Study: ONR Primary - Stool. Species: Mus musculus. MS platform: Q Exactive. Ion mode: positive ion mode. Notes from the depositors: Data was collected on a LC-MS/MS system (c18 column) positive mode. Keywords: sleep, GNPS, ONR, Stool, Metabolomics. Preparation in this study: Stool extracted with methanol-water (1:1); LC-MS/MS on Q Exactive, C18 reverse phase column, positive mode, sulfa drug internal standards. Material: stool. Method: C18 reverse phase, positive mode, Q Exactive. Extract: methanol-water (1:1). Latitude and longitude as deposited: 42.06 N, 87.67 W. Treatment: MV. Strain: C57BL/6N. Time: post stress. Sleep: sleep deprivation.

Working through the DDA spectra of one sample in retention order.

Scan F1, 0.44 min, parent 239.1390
58.066 56 C3H8N+
84.081 7 C5H10N+
87.044 3
101.060 3
102.091 100 C5H12NO+
123.055 13 C6H7N2O+
140.034 10 C6H6NO3+ (C6H13N lost)
150.055 15 C8H8NO2+ (C4H11NO lost)
176.071 4
192.149 3
194.081 9 C10H12NO3+ (C2H7N lost)
222.075 3
224.090 7
239.139 17 C12H19N2O3+ precursor
ID: Ion C12H19N2O3+, likely [M+H]+ of C12H18N2O3; structure open. Estimated probability 0.71.

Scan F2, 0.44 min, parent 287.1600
70.065 100 C4H8N+
84.081 77 C5H10N+
98.060 28 C5H8NO+
100.076 37 C5H10NO+
110.060 30 C6H8NO+
116.071 64 C5H10NO2+
124.076 42 C7H10NO+
128.070 28 C6H10NO2+
129.102 36 C6H13N2O+
142.086 97 C7H12NO2+
171.149 32 C9H19N2O+
173.092 32 C7H13N2O3+
174.112 33 C8H16NO3+
287.160 57 C13H23N2O5+ precursor
ID: Ion C13H23N2O5+, likely [M+H]+ of C13H22N2O5; structure open. Class: Carboxylic acids and derivatives. Estimated probability 0.79.

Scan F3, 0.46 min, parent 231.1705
60.081 13 C3H10N+
70.065 27 C4H8N+
84.081 30 C5H10N+
100.076 20 C5H10NO+
114.037 12
116.071 10 C5H10NO2+
126.091 24 C7H12NO+
128.070 10 C6H10NO2+
128.107 79 C7H14NO+
144.102 10 C7H14NO2+ (C4H9NO lost)
157.076 11
185.071 14
186.149 13 C10H20NO2+ (CH3NO lost)
231.170 100 C11H23N2O3+ precursor
ID: Composition C11H23N2O3+; not identified further. Estimated probability 0.97.
Structure candidates for C11H22N2O3 [M+H]+, most likely first: 4-(7-aminoheptanoylamino)butanoic acid, NCCCCCCC(=O)NCCCC(=O)O (0.10); other (0.90)

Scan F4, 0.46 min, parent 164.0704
56.050 15 C3H6N+
84.081 18
91.054 13 C7H7+ (C2H3NO2 lost)
95.049 18 C6H7O+ (C3H3NO lost)
118.065 15 C8H8N+ (CH2O2 lost)
119.049 27 C8H7O+ (CH3NO lost)
120.081 15 C8H10N+ (CO2 lost)
122.071 30
123.044 45 C7H7O2+ (C2H3N lost)
136.076 100 C8H10NO+ (CO lost)
137.059 13 C8H9O2+ (HCN lost)
146.060 22 C9H8NO+ (H2O lost)
147.044 23 C9H7O2+ (NH3 lost)
164.070 95 C9H10NO2+ precursor
ID: Composition C9H10NO2+; not identified further. Estimated probability 1.00.

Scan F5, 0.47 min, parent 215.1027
70.065 100 C4H8N+
72.081 32 C4H10N+
84.081 54 C5H10N+
86.097 19 C5H12N+
100.076 13 C5H10NO+
112.112 19 C7H14N+
115.087 19 C5H11N2O+
116.071 84 C5H10NO2+ (C4H5NO2 lost)
118.086 13 C5H12NO2+ (C4H3NO2 lost)
126.091 29 C7H12NO+ (C2H3NO3 lost)
168.066 9 C8H10NO3+ (CH5NO lost)
197.092 14 C9H13N2O3+ (H2O lost)
198.076 79 C9H12NO4+ (NH3 lost)
198.112 54
ID: Ion C9H15N2O4+, likely [M+H]+ of C9H14N2O4; structure open. Estimated probability 0.91.
Structure candidates for C9H14N2O4 [M+H]+, most likely first: NC(=O)CCC(=O)N1CCCC1C(=O)O (in silico) (0.16); other (0.84)
